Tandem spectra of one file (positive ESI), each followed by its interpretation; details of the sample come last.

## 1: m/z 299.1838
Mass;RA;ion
281.174;74.6;
263.163;82.2;C16H23O3+ (loss of 2 H2O)
253.179;55.8;C15H25O3+ (loss of CH2O2)
249.147;53.2;C15H21O3+ (loss of CH6O2)
245.152;99.8;C16H21O2+ (loss of 3 H2O)
235.168;83.3;C15H23O2+ (loss of CH2O2 + H2O)
217.157;38.7;C15H21O+ (loss of CH6O4)
217.122;54.3;C14H17O2+ (loss of C2H10O3)
207.136;52.8;C13H19O2+ (loss of C3H8O3)
193.157;41.9;C13H21O+
189.126;55.1;C13H17O+
171.116;41.9;C13H15+
155.106;51.4;C9H15O2+
137.095;84.8;C9H13O+
135.080;57.8;C9H11O+
133.100;41.0;C10H13+
127.075;48.6;C7H11O2+
125.095;58.6;C8H13O+
123.080;39.4;C8H11O+
121.100;39.1;
119.085;39.7;C9H11+
111.043;52.6;C6H7O2+
109.101;100.0;C8H13+
109.064;40.4;C7H9O+
107.085;61.5;C8H11+
95.085;41.7;C7H11+
83.085;52.2;C6H11+
81.069;37.8;C6H9+
Result: Ion formula C16H27O5+; adduct and structure open. Confidence 0.99. tR 6.7 min.

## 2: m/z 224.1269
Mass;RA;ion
224.127;88.4;precursor
207.137;13.7;
206.115;6.3;
192.101;85.2;C11H14NO2+ (loss of CH4O)
189.126;9.4;
165.090;4.6;C10H13O2+ (loss of C2H5NO)
165.054;13.3;C9H9O3+ (loss of C3H9N)
164.106;100.0;C10H14NO+ (loss of C2H4O2)
161.132;3.2;
151.075;3.2;
147.116;4.9;C11H15+ (loss of CH3NO3)
147.080;9.1;C10H11O+ (loss of C2H7NO2)
139.111;4.3;C9H15O+ (loss of C3H3NO2)
136.120;10.3;
135.116;4.1;C10H15+ (loss of C2H3NO3)
121.101;5.0;
121.064;6.1;C8H9O+
119.085;6.7;C9H11+
109.101;3.5;
108.088;3.0;
107.085;4.7;C8H11+
95.085;3.7;
93.069;10.1;C7H9+
85.064;4.7;C5H9O+
81.070;4.0;
79.054;3.2;
Result: Ion formula C12H18NO3+; adduct and structure open. Confidence 1.00. tR 6.7 min.

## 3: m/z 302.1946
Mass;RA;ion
285.168;10.2;C15H25O5+ (loss of NH3)
267.158;74.9;C15H23O4+ (loss of H2O + NH3)
253.142;36.5;C14H21O4+ (loss of CH7NO)
249.147;53.7;C15H21O3+ (loss of 2 H2O + NH3)
243.157;14.5;C13H23O4+ (loss of C2H5NO)
239.163;14.3;C14H23O3+ (loss of CH5NO2)
235.131;41.4;C14H19O3+ (loss of CH9NO2)
235.096;8.8;
231.136;20.6;C15H19O2+ (loss of H9NO3)
221.152;29.3;C14H21O2+ (loss of CH7NO3)
220.104;11.9;
217.121;27.2;C14H17O2+ (loss of CH11NO3)
207.137;27.4;C13H19O2+ (loss of C2H9NO3)
189.126;26.0;C13H17O+
185.131;9.9;C14H17+
171.116;11.1;C13H15+
151.074;9.2;C9H11O2+
147.116;9.1;C11H15+
127.111;8.5;C8H15O+
123.080;9.8;C8H11O+
119.085;9.2;C9H11+
111.043;9.6;C6H7O2+
109.101;22.8;C8H13+
107.085;8.1;C8H11+
99.043;9.9;C5H7O2+
95.085;7.9;C7H11+
85.028;100.0;C4H5O2+
81.069;8.3;C6H9+
Result: Level 3: CAR 8:1;O | C15H27NO5 | [M+H]+. tR 6.7 min.

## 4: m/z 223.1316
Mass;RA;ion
223.131;64.6;precursor
205.121;13.6;C13H17O2+ (loss of H2O)
192.101;14.8;
181.121;13.7;C11H17O2+ (loss of C2H2O)
177.126;18.8;C12H17O+ (loss of CH2O2)
165.090;23.2;C10H13O2+ (loss of C3H6O)
164.106;16.0;
163.111;20.9;C11H15O+ (loss of C2H4O2)
163.074;8.9;C10H11O2+ (loss of C3H8O)
159.116;8.1;C12H15+ (loss of CH2O2 + H2O)
151.074;10.2;C9H11O2+ (loss of C4H8O)
149.095;8.6;C10H13O+ (loss of C3H6O2)
149.059;6.8;C9H9O2+ (loss of C4H10O)
145.100;8.5;C11H13+ (loss of C2H6O3)
137.095;10.6;C9H13O+ (loss of C4H6O2)
135.116;100.0;C10H15+ (loss of C3H4O3)
135.080;7.5;C9H11O+ (loss of C4H8O2)
123.080;4.6;C8H11O+
121.100;10.9;
121.064;5.5;C8H9O+
119.085;7.1;C9H11+
109.101;8.1;C8H13+
109.064;4.9;C7H9O+
107.085;39.6;C8H11+
95.085;9.1;C7H11+
93.069;21.3;C7H9+
81.069;6.8;C6H9+
79.054;4.6;C6H7+
Result: Ion formula C13H19O3+; adduct and structure open. Confidence 0.99. tR 6.7 min.

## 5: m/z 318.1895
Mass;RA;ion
290.156;3.4;
269.137;7.7;C14H21O5+ (loss of CH7NO)
255.120;3.0;
251.126;23.5;C14H19O4+ (loss of CH9NO2)
237.111;58.7;C13H17O4+ (loss of C2H11NO2)
230.137;4.3;C11H20NO4+ (loss of C4H8O2)
219.100;100.0;C13H15O3+ (loss of C2H13NO3)
209.116;13.2;C12H17O3+
201.090;6.7;C13H13O2+
191.106;36.4;C12H15O2+
177.090;4.5;
173.095;8.5;C12H13O+
169.121;10.4;C10H17O2+
163.110;4.3;C11H15O+
145.100;3.3;
137.095;22.7;C9H13O+
137.059;14.1;C8H9O2+
131.085;3.1;
127.075;4.9;C7H11O2+
119.085;7.4;C9H11+
115.038;14.9;C5H7O3+
109.101;6.3;C8H13+
101.023;5.1;C4H5O3+
99.080;3.5;
97.064;3.0;
70.065;4.5;
Result: Ion C15H28NO6+, likely [M+NH4]+ of C15H24O6; structure open. Confidence 0.99. tR 6.7 min.

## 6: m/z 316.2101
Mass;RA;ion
299.184;9.6;C16H27O5+ (loss of NH3)
281.173;31.3;C16H25O4+ (loss of H2O + NH3)
281.137;8.2;
267.157;10.3;C15H23O4+ (loss of CH7NO)
263.163;26.5;C16H23O3+ (loss of 2 H2O + NH3)
253.178;6.6;C15H25O3+ (loss of CH5NO2)
249.147;100.0;C15H21O3+ (loss of CH9NO2)
245.152;10.2;C16H21O2+ (loss of H9NO3)
235.168;11.7;C15H23O2+ (loss of CH7NO3)
231.137;19.7;C15H19O2+ (loss of CH11NO3)
221.116;7.8;C13H17O3+ (loss of C3H13NO2)
207.137;8.7;C13H19O2+
202.143;37.1;C10H20NO3+
189.126;31.3;C13H17O+
170.117;22.6;C9H16NO2+
153.127;6.6;C10H17O+
153.090;9.3;C9H13O2+
151.111;7.4;C10H15O+
137.095;8.2;C9H13O+
135.116;10.6;C10H15+
127.075;6.9;C7H11O2+
125.096;11.1;C8H13O+
125.059;7.7;C7H9O2+
109.101;21.3;C8H13+
107.085;8.1;C8H11+
99.043;16.7;C5H7O2+
95.085;12.8;C7H11+
95.049;32.9;C6H7O+
Result: Ion formula C16H30NO5+; adduct and structure open. Confidence 1.00. tR 6.7 min.

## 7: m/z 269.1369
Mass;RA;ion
251.163;36.2;
237.111;26.5;C13H17O4+ (loss of CH4O)
233.152;19.3;
219.100;26.0;C13H15O3+ (loss of CH6O2)
209.116;29.0;C12H17O3+ (loss of C2H4O2)
195.101;34.8;C11H15O3+ (loss of C3H6O2)
193.121;17.2;C12H17O2+ (loss of C2H4O3)
191.142;16.3;C13H19O+ (loss of CH2O4)
191.106;67.6;C12H15O2+ (loss of C2H6O3)
173.095;18.4;C12H13O+ (loss of C2H8O4)
167.106;30.1;C10H15O2+
163.111;33.3;C11H15O+
149.095;63.6;C10H13O+
145.100;18.9;C11H13+
137.095;17.8;C9H13O+
135.080;18.6;C9H11O+
125.095;53.8;C8H13O+
123.116;31.9;C9H15+
123.080;100.0;C8H11O+
121.100;48.8;
113.059;26.3;C6H9O2+
111.043;20.8;C6H7O2+
109.101;34.7;C8H13+
107.085;37.8;C8H11+
97.064;17.9;C6H9O+
95.085;15.9;C7H11+
83.085;16.3;C6H11+
81.069;15.8;C6H9+
Result: Ion formula C14H21O5+; adduct and structure open. Confidence 0.99. tR 6.7 min.

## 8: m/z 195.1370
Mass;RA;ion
195.137;69.6;precursor
177.126;49.0;C12H17O+ (loss of H2O)
164.070;18.2;
159.116;27.0;C12H15+ (loss of 2 H2O)
153.090;7.9;C9H13O2+ (loss of C3H6)
149.132;17.5;C11H17+ (loss of CH2O2)
149.095;9.6;C10H13O+ (loss of C2H6O)
137.095;87.7;C9H13O+ (loss of C3H6O)
135.116;27.6;C10H15+ (loss of C2H4O2)
135.080;22.0;C9H11O+ (loss of C3H8O)
123.080;42.4;C8H11O+ (loss of C4H8O)
121.100;100.0;
119.085;51.1;C9H11+ (loss of C3H8O2)
117.069;10.4;C9H9+ (loss of C3H10O2)
111.080;26.3;C7H11O+ (loss of C5H8O)
109.101;12.2;C8H13+ (loss of C4H6O2)
109.064;11.2;C7H9O+ (loss of C5H10O)
107.085;22.8;C8H11+ (loss of C4H8O2)
105.069;38.5;C8H9+ (loss of C4H10O2)
97.064;20.4;C6H9O+ (loss of C6H10O)
95.085;16.2;C7H11+
93.069;36.5;C7H9+
91.054;8.7;C7H7+
81.069;13.1;C6H9+
79.054;17.2;C6H7+
75.044;23.9;C3H7O2+
71.049;11.3;C4H7O+
57.033;97.3;C3H5O+
Result: Ion formula C12H19O2+; adduct and structure open. Confidence 1.00. tR 6.7 min.

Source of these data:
Source given for the study: environmental samples
Run details: extract: PPL solid-phase extraction; method: laboratory 30; material: algae extract 45% in marine DOM
Study: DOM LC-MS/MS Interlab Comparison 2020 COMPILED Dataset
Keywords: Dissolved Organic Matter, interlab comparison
